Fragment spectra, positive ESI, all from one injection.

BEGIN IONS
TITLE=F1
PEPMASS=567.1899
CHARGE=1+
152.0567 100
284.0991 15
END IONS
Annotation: Ion formula C20H27N10O10+; adduct and structure open. tR 1.5 min. Energy setting: 30.
Assigned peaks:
  152.0567 C5H6N5O+
Candidates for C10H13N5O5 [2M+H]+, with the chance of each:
  Guanosine, Nc1nc2c(ncn2C2OC(CO)C(O)C2O)c(=O)[nH]1, p=26%
  Crotonoside, Nc1nc(O)nc2c1ncn2C1OC(CO)C(O)C1O, p=5%
  9-pentofuranosyl-9H-purin-6-amine 1-oxide, N=c1c2ncn(C3OC(CO)C(O)C3O)c2ncn1O, p=4%
  none of these, p=65%

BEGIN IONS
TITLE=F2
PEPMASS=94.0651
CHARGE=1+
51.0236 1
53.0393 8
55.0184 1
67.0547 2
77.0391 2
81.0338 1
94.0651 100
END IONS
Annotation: Ion formula C6H8N+; adduct and structure open. tR 1.5 min. Energy setting: 30.
Assigned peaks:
  94.0651 precursor
  77.0391 C6H5+
  67.0547 C5H7+
  53.0393 C4H5+
  51.0236 C4H3+

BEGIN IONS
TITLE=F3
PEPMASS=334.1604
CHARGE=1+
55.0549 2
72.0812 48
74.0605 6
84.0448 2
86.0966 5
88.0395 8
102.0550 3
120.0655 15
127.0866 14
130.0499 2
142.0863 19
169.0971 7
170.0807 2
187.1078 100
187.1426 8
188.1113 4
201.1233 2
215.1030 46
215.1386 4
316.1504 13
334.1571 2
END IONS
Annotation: C13H24N3O7+; most likely C13H23N3O7 as [M+H]+. No structure assigned. tR 1.5 min. Energy setting: 30.
Assigned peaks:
  334.1571 precursor
  316.1504 C13H22N3O6+
  215.1030 C9H15N2O4+
  187.1078 C8H15N2O3+
  169.0971 C8H13N2O2+
  142.0863 C7H12NO2+
  127.0866 C6H11N2O+
  120.0655 C4H10NO3+
  88.0395 C3H6NO2+
  86.0966 C5H12N+
  74.0605 C3H8NO+
  72.0812 C4H10N+
Candidates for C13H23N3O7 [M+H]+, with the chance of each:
  Asp-Val-Thr, CC(C)C(NC(=O)C(N)CC(=O)O)C(=O)NC(C(=O)O)C(C)O, p=49%
  none of these, p=51%

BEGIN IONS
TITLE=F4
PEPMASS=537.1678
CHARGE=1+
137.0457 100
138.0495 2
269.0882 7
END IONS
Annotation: Ion formula C20H25N8O10+; adduct and structure open. tR 1.5 min. Energy setting: 30.
Assigned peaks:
  137.0457 C5H5N4O+
Candidates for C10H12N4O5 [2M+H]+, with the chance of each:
  Inosine, O=c1nc[nH]c2c1ncn2C1OC(CO)C(O)C1O, p=30%
  Allopurinol riboside, OCC1OC(n2ncc3c(O)ncnc32)C(O)C1O, p=5%
  none of these, p=65%

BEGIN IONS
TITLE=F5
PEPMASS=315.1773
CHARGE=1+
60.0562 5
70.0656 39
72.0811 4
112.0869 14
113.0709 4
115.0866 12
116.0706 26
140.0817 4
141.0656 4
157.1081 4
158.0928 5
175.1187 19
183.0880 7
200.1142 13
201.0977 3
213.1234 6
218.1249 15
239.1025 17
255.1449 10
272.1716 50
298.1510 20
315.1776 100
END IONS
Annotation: C12H23N6O4+; most likely C12H22N6O4 as [M+H]+. No structure assigned. tR 1.5 min. Energy setting: 30.
Assigned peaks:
  315.1776 precursor
  298.1510 C12H20N5O4+
  272.1716 C11H22N5O3+
  255.1449 C11H19N4O3+
  218.1249 C7H16N5O3+
  213.1234 C10H17N2O3+
  201.0977 C7H13N4O3+
  200.1142 C7H14N5O2+
  183.0880 C7H11N4O2+
  175.1187 C6H15N4O2+
  158.0928 C6H12N3O2+
  157.1081 C6H13N4O+
  141.0656 C6H9N2O2+
  140.0817 C6H10N3O+
  116.0706 C5H10NO2+
  115.0866 C5H11N2O+
  113.0709 C5H9N2O+
  112.0869 C5H10N3+
  72.0811 C4H10N+
  70.0656 C4H8N+

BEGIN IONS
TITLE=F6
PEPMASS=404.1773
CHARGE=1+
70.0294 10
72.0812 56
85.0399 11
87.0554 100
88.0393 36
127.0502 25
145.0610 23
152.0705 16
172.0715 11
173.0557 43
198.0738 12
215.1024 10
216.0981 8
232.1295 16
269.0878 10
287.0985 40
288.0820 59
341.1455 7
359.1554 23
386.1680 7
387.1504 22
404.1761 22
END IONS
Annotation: C15H26N5O8+; most likely C15H25N5O8 as [M+H]+. No structure assigned. tR 1.6 min. Energy setting: 30.
Assigned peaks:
  404.1761 precursor
  387.1504 C15H23N4O8+
  386.1680 C15H24N5O7+
  359.1554 C14H23N4O7+
  341.1455 C14H21N4O6+
  288.0820 C10H14N3O7+
  287.0985 C10H15N4O6+
  269.0878 C10H13N4O5+
  232.1295 C9H18N3O4+
  216.0981 C8H14N3O4+
  215.1024 C9H15N2O4+
  173.0557 C6H9N2O4+
  172.0715 C6H10N3O3+
  152.0705 C8H10NO2+
  145.0610 C5H9N2O3+
  127.0502 C5H7N2O2+
  88.0393 C3H6NO2+
  87.0554 C3H7N2O+
  85.0399 C3H5N2O+
  72.0812 C4H10N+
  70.0294 C3H4NO+
Candidates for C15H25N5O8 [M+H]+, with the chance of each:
  CC(C)C(NC(=O)C(CC(N)=O)NC(=O)CNC(=O)C(N)CC(=O)O)C(=O)O (in silico), p=13%
  CC(C)C(NC(=O)C(CC(N)=O)NC(=O)C(CC(=O)O)NC(=O)CN)C(=O)O (in silico), p=6%
  none of these, p=81%

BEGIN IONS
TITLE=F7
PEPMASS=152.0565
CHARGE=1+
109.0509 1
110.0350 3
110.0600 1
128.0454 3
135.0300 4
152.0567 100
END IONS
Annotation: Ion formula C5H6N5O+; adduct and structure open. May be an in-source fragment. tR 1.6 min. Energy setting: 30.
Assigned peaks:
  152.0567 precursor
  135.0300 C5H3N4O+
  110.0350 C4H4N3O+
  109.0509 C4H5N4+

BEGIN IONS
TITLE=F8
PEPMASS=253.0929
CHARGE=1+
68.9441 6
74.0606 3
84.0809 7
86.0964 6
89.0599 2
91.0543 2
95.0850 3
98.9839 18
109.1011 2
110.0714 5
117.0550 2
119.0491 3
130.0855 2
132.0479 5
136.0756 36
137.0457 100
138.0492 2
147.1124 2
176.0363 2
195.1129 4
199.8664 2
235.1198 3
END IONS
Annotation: C10H13N4O4+; most likely C10H12N4O4 as [M+H]+. No structure assigned. tR 1.7 min. Energy setting: 30.
Assigned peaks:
  137.0457 C5H5N4O+
  136.0756 C8H10NO+
  110.0714 C5H8N3+
  84.0809 C5H10N+
Candidates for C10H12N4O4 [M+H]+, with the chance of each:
  Deoxyinosine, O=c1[nH]cnc2c1ncn2C1CC(O)C(CO)O1, p=30%
  none of these, p=70%

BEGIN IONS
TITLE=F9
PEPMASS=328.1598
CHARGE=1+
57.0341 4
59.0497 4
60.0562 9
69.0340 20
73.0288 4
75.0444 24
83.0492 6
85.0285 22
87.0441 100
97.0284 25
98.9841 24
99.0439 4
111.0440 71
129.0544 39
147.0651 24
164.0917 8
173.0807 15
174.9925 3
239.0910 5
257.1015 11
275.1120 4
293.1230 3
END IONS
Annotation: C12H26NO9+; most likely C12H22O9 as [M+NH4]+. No structure assigned. tR 1.7 min. Energy setting: 30.
Assigned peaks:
  275.1120 C12H19O7+
  257.1015 C12H17O6+
  239.0910 C12H15O5+
  173.0807 C8H13O4+
  164.0917 C6H14NO4+
  147.0651 C6H11O4+
  129.0544 C6H9O3+
  111.0440 C6H7O2+
  99.0439 C5H7O2+
  97.0284 C5H5O2+
  87.0441 C4H7O2+
  85.0285 C4H5O2+
  83.0492 C5H7O+
  75.0444 C3H7O2+
  73.0288 C3H5O2+
  69.0340 C4H5O+
  59.0497 C3H7O+

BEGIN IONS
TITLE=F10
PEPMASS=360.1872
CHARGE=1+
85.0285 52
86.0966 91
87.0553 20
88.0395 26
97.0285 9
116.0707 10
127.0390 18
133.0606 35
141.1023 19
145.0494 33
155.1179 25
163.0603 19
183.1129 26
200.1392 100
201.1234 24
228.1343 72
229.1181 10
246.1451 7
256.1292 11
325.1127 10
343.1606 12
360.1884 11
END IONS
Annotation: C14H26N5O6+; most likely C14H25N5O6 as [M+H]+. No structure assigned. Class: Polypeptides. tR 1.7 min. Energy setting: 30.
Assigned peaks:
  360.1884 precursor
  343.1606 C14H23N4O6+
  256.1292 C11H18N3O4+
  246.1451 C10H20N3O4+
  229.1181 C10H17N2O4+
  228.1343 C10H18N3O3+
  201.1234 C9H17N2O3+
  200.1392 C9H18N3O2+
  183.1129 C9H15N2O2+
  163.0603 C6H11O5+
  155.1179 C8H15N2O+
  145.0494 C6H9O4+
  141.1023 C7H13N2O+
  133.0606 C4H9N2O3+
  127.0390 C6H7O3+
  116.0707 C5H10NO2+
  97.0285 C5H5O2+
  88.0395 C3H6NO2+
  87.0553 C3H7N2O+
  86.0966 C5H12N+
  85.0285 C4H5O2+
Candidates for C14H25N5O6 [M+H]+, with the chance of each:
  Asn-Leu-Asn, CC(C)CC(NC(=O)C(N)CC(N)=O)C(=O)NC(CC(N)=O)C(=O)O, p=18%
  Asn-Ile-Asn, CCC(C)C(NC(=O)C(N)CC(N)=O)C(=O)NC(CC(N)=O)C(=O)O, p=11%
  none of these, p=71%

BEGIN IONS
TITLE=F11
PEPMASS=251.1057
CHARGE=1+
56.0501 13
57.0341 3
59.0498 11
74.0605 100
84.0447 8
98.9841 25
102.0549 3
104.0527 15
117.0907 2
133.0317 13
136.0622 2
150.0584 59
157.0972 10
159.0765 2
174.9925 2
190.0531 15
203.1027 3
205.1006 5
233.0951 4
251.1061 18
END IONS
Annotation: [M+H]+ of C9H18N2O4S. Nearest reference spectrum Thr-Met, CSCCC(NC(=O)C(N)C(C)O)C(=O)O; the fit is partial, so an isomer is as likely. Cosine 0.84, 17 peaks. tR 1.7 min. Energy setting: 30.
Assigned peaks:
  251.1061 precursor
  233.0951 C9H17N2O3S+
  205.1006 C8H17N2O2S+
  203.1027 C8H15N2O4+
  190.0531 C7H12NO3S+
  159.0765 C6H11N2O3+
  157.0972 C7H13N2O2+
  150.0584 C5H12NO2S+
  133.0317 C5H9O2S+
  104.0527 C4H10NS+
  102.0549 C4H8NO2+
  84.0447 C4H6NO+
  74.0605 C3H8NO+
  59.0498 C3H7O+
  57.0341 C3H5O+
  56.0501 C3H6N+

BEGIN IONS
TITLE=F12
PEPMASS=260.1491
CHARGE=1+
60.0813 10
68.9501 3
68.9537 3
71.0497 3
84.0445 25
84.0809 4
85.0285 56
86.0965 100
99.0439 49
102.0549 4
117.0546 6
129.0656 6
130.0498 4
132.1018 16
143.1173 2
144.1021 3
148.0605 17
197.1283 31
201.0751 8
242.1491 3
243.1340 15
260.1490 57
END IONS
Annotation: acylcarnitine; CAR 5:1;O; C12H21NO5; [M+H]+. tR 1.8 min. Energy setting: 30.
Assigned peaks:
  260.1490 precursor
  201.0751 C9H13O5+
  148.0605 C5H10NO4+
  132.1018 C6H14NO2+
  130.0498 C5H8NO3+
  117.0546 C5H9O3+
  102.0549 C4H8NO2+
  99.0439 C5H7O2+
  86.0965 C5H12N+
  85.0285 C4H5O2+
  84.0445 C4H6NO+
  60.0813 C3H10N+

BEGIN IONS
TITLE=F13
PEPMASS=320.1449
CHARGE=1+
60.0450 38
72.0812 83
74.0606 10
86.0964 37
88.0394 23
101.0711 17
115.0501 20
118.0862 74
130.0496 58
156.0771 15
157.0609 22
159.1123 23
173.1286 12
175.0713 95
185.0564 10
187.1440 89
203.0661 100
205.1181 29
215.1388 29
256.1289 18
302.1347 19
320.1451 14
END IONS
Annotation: C12H22N3O7+; most likely C12H21N3O7 as [M+H]+. No structure assigned. tR 1.8 min. Energy setting: 30.
Assigned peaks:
  320.1451 precursor
  302.1347 C12H20N3O6+
  256.1289 C11H18N3O4+
  215.1388 C10H19N2O3+
  205.1181 C8H17N2O4+
  203.0661 C7H11N2O5+
  187.1440 C9H19N2O2+
  185.0564 C7H9N2O4+
  175.0713 C6H11N2O4+
  173.1286 C8H17N2O2+
  159.1123 C7H15N2O2+
  157.0609 C6H9N2O3+
  156.0771 C6H10N3O2+
  130.0496 C5H8NO3+
  118.0862 C5H12NO2+
  115.0501 C4H7N2O2+
  101.0711 C4H9N2O+
  88.0394 C3H6NO2+
  86.0964 C5H12N+
  74.0606 C3H8NO+
  72.0812 C4H10N+
  60.0450 C2H6NO+
Candidates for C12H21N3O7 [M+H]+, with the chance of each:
  Asp-Ser-Val, CC(C)C(NC(=O)C(CO)NC(=O)C(N)CC(=O)O)C(=O)O, p=44%
  none of these, p=56%

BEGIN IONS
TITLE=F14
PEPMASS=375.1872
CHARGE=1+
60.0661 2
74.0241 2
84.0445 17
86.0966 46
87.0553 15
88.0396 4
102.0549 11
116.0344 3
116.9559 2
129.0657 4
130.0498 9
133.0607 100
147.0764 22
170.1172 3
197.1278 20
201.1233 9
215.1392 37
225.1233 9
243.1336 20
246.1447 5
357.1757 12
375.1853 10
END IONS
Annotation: C15H27N4O7+; most likely C15H26N4O7 as [M+H]+. No structure assigned. tR 1.8 min. Energy setting: 30.
Assigned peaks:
  375.1853 precursor
  357.1757 C15H25N4O6+
  246.1447 C10H20N3O4+
  243.1336 C11H19N2O4+
  225.1233 C11H17N2O3+
  215.1392 C10H19N2O3+
  201.1233 C9H17N2O3+
  197.1278 C10H17N2O2+
  147.0764 C5H11N2O3+
  133.0607 C4H9N2O3+
  130.0498 C5H8NO3+
  129.0657 C5H9N2O2+
  102.0549 C4H8NO2+
  88.0396 C3H6NO2+
  87.0553 C3H7N2O+
  86.0966 C5H12N+
  84.0445 C4H6NO+
Candidates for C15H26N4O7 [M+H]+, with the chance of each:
  Glu-Leu-Asn, CC(C)CC(NC(=O)C(N)CCC(=O)O)C(=O)NC(CC(N)=O)C(=O)O, p=10%
  Glu-Ile-Asn, CCC(C)C(NC(=O)C(N)CCC(=O)O)C(=O)NC(CC(N)=O)C(=O)O, p=6%
  none of these, p=84%

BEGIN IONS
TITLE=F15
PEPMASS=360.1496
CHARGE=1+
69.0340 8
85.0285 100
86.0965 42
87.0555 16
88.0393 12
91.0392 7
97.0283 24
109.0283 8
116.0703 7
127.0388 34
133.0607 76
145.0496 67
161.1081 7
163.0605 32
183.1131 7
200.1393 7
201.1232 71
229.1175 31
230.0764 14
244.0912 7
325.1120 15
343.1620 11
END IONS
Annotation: Ion formula C12H26NO11+; adduct and structure open. tR 1.9 min. Energy setting: 30.
Assigned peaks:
  325.1120 C12H21O10+
  163.0605 C6H11O5+
  145.0496 C6H9O4+
  127.0388 C6H7O3+
  109.0283 C6H5O2+
  97.0283 C5H5O2+
  91.0392 C3H7O3+
  85.0285 C4H5O2+
  69.0340 C4H5O+

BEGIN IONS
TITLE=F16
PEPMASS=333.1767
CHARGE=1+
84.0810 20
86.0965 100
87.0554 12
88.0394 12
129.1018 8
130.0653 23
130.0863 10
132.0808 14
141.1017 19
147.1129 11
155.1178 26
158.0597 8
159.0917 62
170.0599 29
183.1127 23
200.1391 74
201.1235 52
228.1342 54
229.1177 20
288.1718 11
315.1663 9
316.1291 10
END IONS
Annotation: C13H25N4O6+; most likely C13H24N4O6 as [M+H]+. No structure assigned. tR 1.9 min. Energy setting: 30.
Assigned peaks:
  315.1663 C13H23N4O5+
  229.1177 C10H17N2O4+
  228.1342 C10H18N3O3+
  201.1235 C9H17N2O3+
  200.1391 C9H18N3O2+
  183.1127 C9H15N2O2+
  170.0599 C11H8NO+
  159.0917 C10H11N2+
  158.0597 C10H8NO+
  155.1178 C8H15N2O+
  147.1129 C6H15N2O2+
  141.1017 C7H13N2O+
  132.0808 C9H10N+
  130.0863 C6H12NO2+
  130.0653 C9H8N+
  129.1018 C6H13N2O+
  88.0394 C3H6NO2+
  87.0554 C3H7N2O+
  86.0965 C5H12N+
  84.0810 C5H10N+
Candidates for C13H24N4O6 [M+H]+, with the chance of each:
  Asn-Leu-Ser, CC(C)CC(NC(=O)C(N)CC(N)=O)C(=O)NC(CO)C(=O)O, p=20%
  Asn-Ile-Ser, CCC(C)C(NC(=O)C(N)CC(N)=O)C(=O)NC(CO)C(=O)O, p=4%
  none of these, p=76%

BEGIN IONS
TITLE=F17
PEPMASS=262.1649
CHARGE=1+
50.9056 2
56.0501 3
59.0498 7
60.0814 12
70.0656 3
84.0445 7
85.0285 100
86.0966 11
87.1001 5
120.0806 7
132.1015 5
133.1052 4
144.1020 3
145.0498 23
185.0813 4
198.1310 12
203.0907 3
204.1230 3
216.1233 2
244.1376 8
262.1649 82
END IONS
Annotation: Lipid: CAR 5:0;O (C12H23NO5, [M+H]+). tR 1.9 min. Energy setting: 30.
Assigned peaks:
  262.1649 precursor
  185.0813 C9H13O4+
  145.0498 C6H9O4+
  132.1015 C6H14NO2+
  120.0806 C8H10N+
  86.0966 C5H12N+
  85.0285 C4H5O2+
  84.0445 C4H6NO+
  60.0814 C3H10N+
  59.0498 C3H7O+

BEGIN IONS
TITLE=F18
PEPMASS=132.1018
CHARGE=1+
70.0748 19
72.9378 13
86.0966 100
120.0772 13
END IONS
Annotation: Ion formula C6H14NO2+; adduct and structure open. May be an in-source fragment. tR 1.9 min. Energy setting: 30.
Assigned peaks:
  86.0966 C5H12N+

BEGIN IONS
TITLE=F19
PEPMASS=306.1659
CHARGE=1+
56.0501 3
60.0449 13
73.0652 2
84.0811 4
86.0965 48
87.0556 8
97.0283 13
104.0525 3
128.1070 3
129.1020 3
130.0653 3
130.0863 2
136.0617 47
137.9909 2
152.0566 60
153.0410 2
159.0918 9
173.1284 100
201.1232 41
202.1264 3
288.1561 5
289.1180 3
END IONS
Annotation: C12H24N3O6+; most likely C12H23N3O6 as [M+H]+. No structure assigned. tR 2.0 min. Energy setting: 30.
Assigned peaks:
  288.1561 C12H22N3O5+
  201.1232 C9H17N2O3+
  173.1284 C8H17N2O2+
  159.0918 C10H11N2+
  97.0283 C5H5O2+
  87.0556 C3H7N2O+
  86.0965 C5H12N+
  84.0811 C5H10N+
  60.0449 C2H6NO+

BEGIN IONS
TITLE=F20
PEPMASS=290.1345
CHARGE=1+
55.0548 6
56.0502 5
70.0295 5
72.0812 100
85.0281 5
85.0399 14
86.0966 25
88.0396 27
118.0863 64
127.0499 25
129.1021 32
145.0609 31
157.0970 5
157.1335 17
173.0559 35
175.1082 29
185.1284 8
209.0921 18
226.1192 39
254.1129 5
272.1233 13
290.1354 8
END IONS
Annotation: C11H20N3O6+; most likely C11H19N3O6 as [M+H]+. No structure assigned. Class: Polypeptides. tR 2.0 min. Energy setting: 30.
Assigned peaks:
  290.1354 precursor
  272.1233 C11H18N3O5+
  254.1129 C11H16N3O4+
  226.1192 C10H16N3O3+
  209.0921 C10H13N2O3+
  185.1284 C9H17N2O2+
  175.1082 C7H15N2O3+
  173.0559 C6H9N2O4+
  157.1335 C8H17N2O+
  157.0970 C7H13N2O2+
  145.0609 C5H9N2O3+
  129.1021 C6H13N2O+
  127.0499 C5H7N2O2+
  118.0863 C5H12NO2+
  88.0396 C3H6NO2+
  86.0966 C5H12N+
  85.0399 C3H5N2O+
  85.0281 C4H5O2+
  72.0812 C4H10N+
  70.0295 C3H4NO+
  56.0502 C3H6N+
  55.0548 C4H7+
Candidates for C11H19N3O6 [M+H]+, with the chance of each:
  Asp-Gly-Val, CC(C)C(NC(=O)CNC(=O)C(N)CC(=O)O)C(=O)O, p=43%
  none of these, p=57%

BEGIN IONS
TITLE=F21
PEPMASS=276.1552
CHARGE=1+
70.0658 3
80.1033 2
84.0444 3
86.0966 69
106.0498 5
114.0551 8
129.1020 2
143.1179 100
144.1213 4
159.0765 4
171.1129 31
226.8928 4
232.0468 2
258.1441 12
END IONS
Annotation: C11H22N3O5+; most likely C11H21N3O5 as [M+H]+. No structure assigned. Class: Polypeptides. tR 2.1 min. Energy setting: 30.
Assigned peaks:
  258.1441 C11H20N3O4+
  171.1129 C8H15N2O2+
  159.0765 C6H11N2O3+
  143.1179 C7H15N2O+
  114.0551 C5H8NO2+
  106.0498 C3H8NO3+
  86.0966 C5H12N+
Candidates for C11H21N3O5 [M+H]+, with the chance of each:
  Gly-Leu-Ser, CC(C)CC(NC(=O)CN)C(=O)NC(CO)C(=O)O, p=15%
  none of these, p=85%

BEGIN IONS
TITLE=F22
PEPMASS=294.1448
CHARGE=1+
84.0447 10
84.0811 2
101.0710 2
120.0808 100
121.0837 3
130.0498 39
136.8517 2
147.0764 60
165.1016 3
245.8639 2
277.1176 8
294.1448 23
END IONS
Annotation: Level 3: C14H19N3O4 | [M+H]+ | Phe-Gln or isomer | NC(=O)CCC(NC(=O)C(N)Cc1ccccc1)C(=O)O. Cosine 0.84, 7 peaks. tR 2.3 min. Energy setting: 30.
Assigned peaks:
  294.1448 precursor
  277.1176 C14H17N2O4+
  165.1016 C9H13N2O+
  147.0764 C5H11N2O3+
  130.0498 C5H8NO3+
  120.0808 C8H10N+
  101.0710 C4H9N2O+
  84.0811 C5H10N+
  84.0447 C4H6NO+

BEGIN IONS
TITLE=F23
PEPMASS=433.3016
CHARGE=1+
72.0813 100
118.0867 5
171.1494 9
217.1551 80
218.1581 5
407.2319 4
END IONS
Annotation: Ion formula C20H41N4O6+; adduct and structure open. Class: Carboxylic acids and derivatives. tR 2.3 min. Energy setting: 30.
Assigned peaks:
  217.1551 C10H21N2O3+
  171.1494 C9H19N2O+
  118.0867 C5H12NO2+
  72.0813 C4H10N+

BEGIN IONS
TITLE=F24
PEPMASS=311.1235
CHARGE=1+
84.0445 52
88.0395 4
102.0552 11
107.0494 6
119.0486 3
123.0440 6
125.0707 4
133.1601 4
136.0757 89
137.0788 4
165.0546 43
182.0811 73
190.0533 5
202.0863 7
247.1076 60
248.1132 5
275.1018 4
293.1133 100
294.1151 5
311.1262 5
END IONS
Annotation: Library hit: alpha-Glutamyl-Tyrosine; C14H18N2O6; [M+H]+; NC(CCC(=O)O)C(=O)NC(Cc1ccc(O)cc1)C(=O)O. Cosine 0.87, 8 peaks. tR 2.4 min. Energy setting: 30.
Assigned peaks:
  311.1262 precursor
  293.1133 C14H17N2O5+
  247.1076 C13H15N2O3+
  202.0863 C12H12NO2+
  182.0811 C9H12NO3+ from *NC(Cc1ccc(O)cc1)C(=O)O
  165.0546 C9H9O3+ from *C(Cc1ccc(O)cc1)C(=O)O
  136.0757 C8H10NO+ tyrosine immonium
  102.0552 C4H8NO2+ from *C(N)CCC(=O)O
  84.0445 C4H6NO+

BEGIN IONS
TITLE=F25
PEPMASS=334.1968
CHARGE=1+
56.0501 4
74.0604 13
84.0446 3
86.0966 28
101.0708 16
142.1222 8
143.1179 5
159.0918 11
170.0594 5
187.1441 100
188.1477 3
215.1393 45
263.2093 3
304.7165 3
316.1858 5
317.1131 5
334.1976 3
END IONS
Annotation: C14H28N3O6+; most likely C14H27N3O6 as [M+H]+. No structure assigned. tR 2.6 min. Energy setting: 30.
Assigned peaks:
  334.1976 precursor
  316.1858 C14H26N3O5+
  215.1393 C10H19N2O3+
  187.1441 C9H19N2O2+
  170.0594 C11H8NO+
  159.0918 C10H11N2+
  143.1179 C7H15N2O+
  142.1222 C8H16NO+
  101.0708 C4H9N2O+
  86.0966 C5H12N+
  74.0604 C3H8NO+
Candidates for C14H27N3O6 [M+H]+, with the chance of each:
  Thr-Leu-Thr, CC(C)CC(NC(=O)C(N)C(C)O)C(=O)NC(C(=O)O)C(C)O, p=10%
  Thr-Ile-Thr, CCC(C)C(NC(=O)C(N)C(C)O)C(=O)NC(C(=O)O)C(C)O, p=10%
  none of these, p=80%

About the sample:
Mass spectrometer: Thermo Scientific Q Exactive Plus
